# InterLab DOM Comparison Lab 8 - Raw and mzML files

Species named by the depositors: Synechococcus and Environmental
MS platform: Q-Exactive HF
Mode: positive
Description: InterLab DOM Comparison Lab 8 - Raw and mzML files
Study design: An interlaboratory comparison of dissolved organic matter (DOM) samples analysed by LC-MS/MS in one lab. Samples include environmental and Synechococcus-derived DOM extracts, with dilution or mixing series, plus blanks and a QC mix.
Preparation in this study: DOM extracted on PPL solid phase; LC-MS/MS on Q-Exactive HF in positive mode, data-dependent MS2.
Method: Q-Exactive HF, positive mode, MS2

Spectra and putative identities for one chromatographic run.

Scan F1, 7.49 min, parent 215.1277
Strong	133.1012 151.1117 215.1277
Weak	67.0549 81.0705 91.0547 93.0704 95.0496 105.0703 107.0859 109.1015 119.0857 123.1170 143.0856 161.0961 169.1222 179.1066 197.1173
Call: Ion formula C11H19O4+; adduct and structure open. Estimated probability 1.00.
Fragment ions: 215.1277: precursor | 197.1173: C11H17O3+ (loss of H2O) | 179.1066: C11H15O2+ (loss of 2 H2O) | 161.0961: C11H13O+ (loss of 3 H2O) | 151.1117: C10H15O+ (loss of CH2O2 + H2O) | 143.0856: C11H11+ (loss of H8O4) | 133.1012: C10H13+ (loss of CH6O4) | 123.1170: C9H15+ (loss of C2H4O4) | 109.1015: C8H13+ | 107.0859: C8H11+ | 105.0703: C8H9+ | 93.0704: C7H9+ | 91.0547: C7H7+ | 81.0705: C6H9+ | 67.0549: C5H7+

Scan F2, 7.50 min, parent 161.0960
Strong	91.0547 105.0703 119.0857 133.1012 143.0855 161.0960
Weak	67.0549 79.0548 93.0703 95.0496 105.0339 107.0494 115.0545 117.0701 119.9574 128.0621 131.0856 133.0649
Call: Ion formula C11H13O+; adduct and structure open. Estimated probability 1.00.
Fragment ions: 161.0960: precursor | 143.0855: C11H11+ (loss of H2O) | 133.1012: C10H13+ (loss of CO) | 133.0649: C9H9O+ (loss of C2H4) | 131.0856: C10H11+ (loss of CH2O) | 128.0621: C10H8+• | 119.0857: C9H11+ (loss of C2H2O) | 117.0701: C9H9+ (loss of C2H4O) | 115.0545: C9H7+ (loss of C2H6O) | 107.0494: C7H7O+ (loss of C4H6) | 105.0703: C8H9+ (loss of C3H4O) | 105.0339: C7H5O+ (loss of C4H8) | 95.0496: C6H7O+ (loss of C5H6) | 93.0703: C7H9+ (loss of C4H4O) | 91.0547: C7H7+ (loss of C4H6O) | 79.0548: C6H7+ (loss of C5H6O) | 67.0549: C5H7+ (loss of C6H6O)

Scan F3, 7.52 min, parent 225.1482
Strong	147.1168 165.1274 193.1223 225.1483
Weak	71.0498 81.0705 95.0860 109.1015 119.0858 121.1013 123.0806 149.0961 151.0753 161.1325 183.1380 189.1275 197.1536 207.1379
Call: Ion formula C13H21O3+; adduct and structure open. Estimated probability 1.00.
Fragment ions: 225.1483: precursor | 207.1379: C13H19O2+ (loss of H2O) | 197.1536: C12H21O2+ (loss of CO) | 193.1223: C12H17O2+ (loss of CH4O) | 189.1275: C13H17O+ (loss of 2 H2O) | 183.1380: C11H19O2+ (loss of C2H2O) | 165.1274: C11H17O+ (loss of C2H4O2) | 161.1325: C12H17+ (loss of CH2O2 + H2O) | 151.0753: C9H11O2+ (loss of C4H10O) | 149.0961: C10H13O+ (loss of C3H8O2) | 147.1168: C11H15+ (loss of C2H6O3) | 123.0806: C8H11O+ | 121.1013: C9H13+ | 119.0858: C9H11+ | 109.1015: C8H13+ | 95.0860: C7H11+ | 81.0705: C6H9+ | 71.0498: C4H7O+

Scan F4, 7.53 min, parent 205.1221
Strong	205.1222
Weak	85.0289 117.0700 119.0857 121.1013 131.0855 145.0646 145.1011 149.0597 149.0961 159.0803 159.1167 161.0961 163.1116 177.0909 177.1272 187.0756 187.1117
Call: Ion formula C13H17O2+; adduct and structure open. Estimated probability 1.00.
Fragment ions: 205.1222: precursor | 187.1117: C13H15O+ (loss of H2O) | 177.1272: C12H17O+ (loss of CO) | 177.0909: C11H13O2+ (loss of C2H4) | 163.1116: C11H15O+ (loss of C2H2O) | 161.0961: C11H13O+ (loss of C2H4O) | 159.1167: C12H15+ (loss of CH2O2) | 159.0803: C11H11O+ (loss of C2H6O) | 149.0961: C10H13O+ (loss of C3H4O) | 149.0597: C9H9O2+ (loss of C4H8) | 145.1011: C11H13+ (loss of C2H4O2) | 145.0646: C10H9O+ (loss of C3H8O) | 131.0855: C10H11+ (loss of C3H6O2) | 121.1013: C9H13+ (loss of C4H4O2) | 119.0857: C9H11+ (loss of C4H6O2) | 117.0700: C9H9+ (loss of C4H8O2) | 85.0289: C4H5O2+

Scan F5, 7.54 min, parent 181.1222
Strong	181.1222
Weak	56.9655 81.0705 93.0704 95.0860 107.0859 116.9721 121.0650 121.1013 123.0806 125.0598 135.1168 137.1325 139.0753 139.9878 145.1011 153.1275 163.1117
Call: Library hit: Dihydroactinidiolide; C11H16O2; [M+H]+; CC1(C)CCCC2(C)OC(=O)C=C12. Isomers are not excluded.
Fragment ions: 181.1222: precursor | 163.1117: C11H15O+ (loss of H2O) | 153.1275: C10H17O+ (loss of CO) | 145.1011: C11H13+ (loss of 2 H2O) | 139.0753: C8H11O2+ (loss of C3H6) | 137.1325: C10H17+ (loss of CO2) | 135.1168: C10H15+ (loss of CH2O2) | 125.0598: C7H9O2+ (loss of C4H8) | 123.0806: C8H11O+ (loss of C3H6O) | 121.1013: C9H13+ (loss of C2H4O2) | 107.0859: C8H11+ (loss of C3H6O2) | 95.0860: C7H11+ (loss of C4H6O2) | 93.0704: C7H9+ (loss of C4H8O2) | 81.0705: C6H9+

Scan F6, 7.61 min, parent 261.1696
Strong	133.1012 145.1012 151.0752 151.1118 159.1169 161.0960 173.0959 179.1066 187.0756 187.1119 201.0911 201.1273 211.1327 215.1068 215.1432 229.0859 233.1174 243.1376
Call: Likely formula C13H24O5 ([M+H]+, ion C13H25O5+). Estimated probability 0.93.
Fragment ions: 211.1327: C12H19O3+ (loss of CH6O2) | 179.1066: C11H15O2+ (loss of C2H10O3) | 173.0959: C12H13O+ (loss of CH12O4) | 161.0960: C11H13O+ | 159.1169: C12H15+ | 151.1118: C10H15O+ | 145.1012: C11H13+ | 133.1012: C10H13+

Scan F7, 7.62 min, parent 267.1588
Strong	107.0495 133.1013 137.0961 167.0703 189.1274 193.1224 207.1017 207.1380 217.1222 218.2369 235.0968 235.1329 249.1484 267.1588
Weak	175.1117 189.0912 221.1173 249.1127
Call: Ion formula C15H23O4+; adduct and structure open. Estimated probability 1.00.
Fragment ions: 267.1588: precursor | 249.1484: C15H21O3+ (loss of H2O) | 235.1329: C14H19O3+ (loss of CH4O) | 221.1173: C13H17O3+ (loss of C2H6O) | 217.1222: C14H17O2+ (loss of CH6O2) | 207.1380: C13H19O2+ (loss of C2H4O2) | 207.1017: C12H15O3+ (loss of C3H8O) | 193.1224: C12H17O2+ (loss of C3H6O2) | 189.1274: C13H17O+ (loss of C2H6O3) | 189.0912: C12H13O2+ (loss of C3H10O2) | 175.1117: C12H15O+ (loss of C3H8O3) | 167.0703: C9H11O3+ | 137.0961: C9H13O+ | 133.1013: C10H13+ | 107.0495: C7H7O+

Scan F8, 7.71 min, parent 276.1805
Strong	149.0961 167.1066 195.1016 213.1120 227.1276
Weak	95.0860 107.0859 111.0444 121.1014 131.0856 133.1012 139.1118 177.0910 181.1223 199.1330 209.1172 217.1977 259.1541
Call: Ion formula C13H26NO5+; adduct and structure open. Estimated probability 1.00.
Fragment ions: 227.1276: C12H19O4+ (loss of CH7NO) | 213.1120: C11H17O4+ (loss of C2H9NO) | 209.1172: C12H17O3+ (loss of CH9NO2) | 195.1016: C11H15O3+ (loss of C2H11NO2) | 181.1223: C11H17O2+ (loss of C2H9NO3) | 177.0910: C11H13O2+ (loss of C2H13NO3) | 167.1066: C10H15O2+ | 149.0961: C10H13O+ | 139.1118: C9H15O+ | 131.0856: C10H11+ | 121.1014: C9H13+ | 95.0860: C7H11+

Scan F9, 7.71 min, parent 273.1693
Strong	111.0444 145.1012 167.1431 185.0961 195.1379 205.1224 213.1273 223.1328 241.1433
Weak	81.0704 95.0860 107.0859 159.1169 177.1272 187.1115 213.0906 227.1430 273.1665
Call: Likely formula C14H24O5 ([M+H]+, ion C14H25O5+). Estimated probability 0.95.
Fragment ions: 241.1433: C13H21O4+ (loss of CH4O) | 223.1328: C13H19O3+ (loss of CH6O2) | 205.1224: C13H17O2+ (loss of CH8O3) | 195.1379: C12H19O2+ (loss of C2H6O3) | 187.1115: C13H15O+ (loss of CH10O4) | 185.0961: C13H13O+ (loss of CH12O4) | 177.1272: C12H17O+ (loss of C2H8O4) | 167.1431: C11H19O+ | 159.1169: C12H15+ | 145.1012: C11H13+ | 111.0444: C6H7O2+ | 107.0859: C8H11+ | 95.0860: C7H11+ | 81.0704: C6H9+

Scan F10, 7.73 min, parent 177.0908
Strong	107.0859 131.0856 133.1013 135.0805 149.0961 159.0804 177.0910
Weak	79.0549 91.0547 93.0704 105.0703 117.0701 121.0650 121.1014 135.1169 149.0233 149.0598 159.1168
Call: Ion formula C11H13O2+; adduct and structure open. Estimated probability 1.00.
Fragment ions: 177.0910: precursor | 159.0804: C11H11O+ (loss of H2O) | 149.0961: C10H13O+ (loss of CO) | 149.0598: C9H9O2+ (loss of C2H4) | 135.0805: C9H11O+ (loss of C2H2O) | 133.1013: C10H13+ (loss of CO2) | 131.0856: C10H11+ (loss of CH2O2) | 121.1014: C9H13+ (loss of C2O2) | 121.0650: C8H9O+ (loss of C3H4O) | 117.0701: C9H9+ (loss of C2H4O2) | 107.0859: C8H11+ (loss of C3H2O2) | 105.0703: C8H9+ (loss of C3H4O2) | 93.0704: C7H9+ (loss of C4H4O2) | 91.0547: C7H7+ (loss of C4H6O2) | 79.0549: C6H7+ (loss of C5H6O2)

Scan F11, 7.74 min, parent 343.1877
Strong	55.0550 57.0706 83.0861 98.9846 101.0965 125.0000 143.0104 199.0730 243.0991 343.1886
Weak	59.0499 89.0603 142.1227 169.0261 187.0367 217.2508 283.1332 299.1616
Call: Likely formula C14H31O7P ([M+H]+, ion C14H32O7P+). Likely class: Organic phosphoric acids and derivatives. Estimated probability 0.94.
Possible structures for C14H31O7P [M+H]+ (probability): bis(2-butoxyethyl) 2-hydroxyethyl phosphate, CCCCOCCOP(=O)(OCCO)OCCOCCCC (0.30) | CCCCOCCOCCOP(=O)(O)OCCOCCCC (in silico) (0.11) | none of these (0.59)
Fragment ions: 343.1886: precursor | 299.1616: C12H28O6P+ (loss of C2H4O) | 243.0991: C8H20O6P+ | 199.0730: C6H16O5P+ | 187.0367: C4H12O6P+ | 143.0104: C2H8O5P+ | 125.0000: C2H6O4P+ | 101.0965: C6H13O+ | 98.9846: H4O4P+ | 89.0603: C4H9O2+ | 83.0861: C6H11+ | 59.0499: C3H7O+ | 57.0706: C4H9+ | 55.0550: C4H7+

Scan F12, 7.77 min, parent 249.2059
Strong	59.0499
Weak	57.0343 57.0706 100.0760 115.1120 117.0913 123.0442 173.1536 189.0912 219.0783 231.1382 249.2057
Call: Ion formula C13H29O4+; adduct and structure open. Estimated probability 1.00.
Fragment ions: 249.2057: precursor | 173.1536: C10H21O2+ (loss of C3H8O2) | 115.1120: C7H15O+ | 59.0499: C3H7O+ | 57.0706: C4H9+

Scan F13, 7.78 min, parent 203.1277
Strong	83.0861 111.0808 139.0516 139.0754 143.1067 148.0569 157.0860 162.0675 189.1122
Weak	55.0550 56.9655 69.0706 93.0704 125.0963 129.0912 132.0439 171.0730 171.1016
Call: Likely formula C10H18O4 ([M+H]+, ion C10H19O4+). Estimated probability 0.97.
Possible structures for C10H18O4 [M+H]+ (probability): 8-ethoxy-8-oxooctanoic acid, CCOC(=O)CCCCCCC(=O)O (0.18) | Dimethyl suberate, COC(=O)CCCCCCC(=O)OC (0.13) | Sebacic acid, O=C(O)CCCCCCCCC(=O)O (0.09) | COC(=O)CCCCCCCC(=O)O (0.08) | none of these (0.52)
Fragment ions: 189.1122: C9H17O4+ (loss of CH2) | 171.1016: C9H15O3+ (loss of CH4O) | 157.0860: C8H13O3+ (loss of C2H6O) | 143.1067: C8H15O2+ (loss of C2H4O2) | 139.0754: C8H11O2+ (loss of C2H8O2) | 129.0912: C7H13O2+ (loss of C3H6O2) | 125.0963: C8H13O+ (loss of C2H6O3) | 111.0808: C7H11O+ (loss of C3H8O3) | 83.0861: C6H11+ | 69.0706: C5H9+ | 55.0550: C4H7+

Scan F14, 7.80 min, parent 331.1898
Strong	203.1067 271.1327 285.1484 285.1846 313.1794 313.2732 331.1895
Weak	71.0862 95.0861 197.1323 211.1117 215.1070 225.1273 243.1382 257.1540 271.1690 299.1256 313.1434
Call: Ion formula C20H27O4+; adduct and structure open. Estimated probability 1.00.
Fragment ions: 331.1895: precursor | 285.1846: C19H25O2+ (loss of CH2O2) | 285.1484: C18H21O3+ (loss of C2H6O) | 271.1690: C18H23O2+ (loss of C2H4O2) | 271.1327: C17H19O3+ (loss of C3H8O) | 257.1540: C17H21O2+ (loss of C3H6O2) | 243.1382: C16H19O2+ (loss of C4H8O2) | 225.1273: C16H17O+ | 215.1070: C14H15O2+ | 211.1117: C15H15O+ | 203.1067: C13H15O2+ | 197.1323: C15H17+ | 95.0861: C7H11+ | 71.0862: C5H11+

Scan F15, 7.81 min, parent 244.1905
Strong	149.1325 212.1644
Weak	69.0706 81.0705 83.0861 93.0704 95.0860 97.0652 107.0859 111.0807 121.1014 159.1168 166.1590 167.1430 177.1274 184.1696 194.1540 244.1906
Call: Likely formula C13H25NO3 ([M+H]+, ion C13H26NO3+). Estimated probability 1.00.
Fragment ions: 244.1906: precursor | 212.1644: C12H22NO2+ (loss of CH4O) | 184.1696: C11H22NO+ (loss of C2H4O2) | 167.1430: C11H19O+ (loss of C2H7NO2) | 166.1590: C11H20N+ (loss of C2H6O3) | 149.1325: C11H17+ (loss of C2H9NO3) | 83.0861: C6H11+ | 81.0705: C6H9+

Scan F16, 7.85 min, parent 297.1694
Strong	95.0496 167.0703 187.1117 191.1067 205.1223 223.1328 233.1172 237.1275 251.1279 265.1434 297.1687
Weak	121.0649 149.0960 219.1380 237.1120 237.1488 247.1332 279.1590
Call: Likely formula C16H24O5 ([M+H]+, ion C16H25O5+). Estimated probability 0.82.
Fragment ions: 297.1687: precursor | 279.1590: C16H23O4+ (loss of H2O) | 265.1434: C15H21O4+ (loss of CH4O) | 251.1279: C14H19O4+ (loss of C2H6O) | 247.1332: C15H19O3+ (loss of CH6O2) | 237.1488: C14H21O3+ (loss of C2H4O2) | 237.1120: C13H17O4+ (loss of C3H8O) | 233.1172: C14H17O3+ (loss of C2H8O2) | 223.1328: C13H19O3+ (loss of C3H6O2) | 219.1380: C14H19O2+ (loss of C2H6O3) | 205.1223: C13H17O2+ (loss of C3H8O3) | 191.1067: C12H15O2+ | 187.1117: C13H15O+ | 167.0703: C9H11O3+ | 149.0960: C10H13O+ | 121.0649: C8H9O+ | 95.0496: C6H7O+

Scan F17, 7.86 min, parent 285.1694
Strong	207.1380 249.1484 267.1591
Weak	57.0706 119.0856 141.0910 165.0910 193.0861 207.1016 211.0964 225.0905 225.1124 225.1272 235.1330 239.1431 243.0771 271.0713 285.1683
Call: Likely formula C15H24O5 ([M+H]+, ion C15H25O5+). Estimated probability 0.94.
Possible structures for C15H24O5 [M+H]+ (probability): Dihydroartemisinin, CC1CCC2C(C)C(O)OC3OC4(C)CCC1C32OO4 (0.14) | CC(C)(C)C1(O)CC2OCCC23COC2OCC(O)C231 (0.03) | none of these (0.83)
Fragment ions: 285.1683: precursor | 267.1591: C15H23O4+ (loss of H2O) | 249.1484: C15H21O3+ (loss of 2 H2O) | 211.0964: C11H15O4+ (loss of C4H10O) | 207.1380: C13H19O2+ (loss of C2H6O3) | 165.0910: C10H13O2+ | 141.0910: C8H13O2+ | 57.0706: C4H9+

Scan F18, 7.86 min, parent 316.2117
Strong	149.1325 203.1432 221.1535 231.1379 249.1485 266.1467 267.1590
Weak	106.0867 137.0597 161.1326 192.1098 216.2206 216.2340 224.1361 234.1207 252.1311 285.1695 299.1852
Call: Ion formula C16H30NO5+; adduct and structure open. Estimated probability 1.00.
Fragment ions: 299.1852: C16H27O5+ (loss of NH3) | 285.1695: C15H25O5+ (loss of CH5N) | 267.1590: C15H23O4+ (loss of CH7NO) | 249.1485: C15H21O3+ (loss of CH9NO2) | 231.1379: C15H19O2+ (loss of CH11NO3) | 221.1535: C14H21O2+ (loss of C2H9NO3) | 203.1432: C14H19O+ | 161.1326: C12H17+ | 149.1325: C11H17+ | 137.0597: C8H9O2+

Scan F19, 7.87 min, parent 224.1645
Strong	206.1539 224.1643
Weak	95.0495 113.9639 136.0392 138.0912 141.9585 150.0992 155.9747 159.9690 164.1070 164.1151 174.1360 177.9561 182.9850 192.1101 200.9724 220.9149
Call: Ion formula C13H22NO2+; adduct and structure open. Estimated probability 0.98.
Fragment ions: 224.1643: precursor | 206.1539: C13H20NO+ (loss of H2O) | 164.1070: C10H14NO+ (loss of C3H8O) | 138.0912: C8H12NO+ (loss of C5H10O) | 95.0495: C6H7O+

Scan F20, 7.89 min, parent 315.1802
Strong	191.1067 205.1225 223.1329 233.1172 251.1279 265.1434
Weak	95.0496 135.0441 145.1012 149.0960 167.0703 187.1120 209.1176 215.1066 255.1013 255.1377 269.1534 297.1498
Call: Likely formula C16H26O6 ([M+H]+, ion C16H27O6+). Estimated probability 0.95.
Fragment ions: 265.1434: C15H21O4+ (loss of CH6O2) | 251.1279: C14H19O4+ (loss of C2H8O2) | 233.1172: C14H17O3+ (loss of C2H10O3) | 223.1329: C13H19O3+ (loss of C3H8O3) | 215.1066: C14H15O2+ | 209.1176: C12H17O3+ | 205.1225: C13H17O2+ | 187.1120: C13H15O+ | 167.0703: C9H11O3+ | 149.0960: C10H13O+ | 145.1012: C11H13+ | 135.0441: C8H7O2+ | 95.0496: C6H7O+
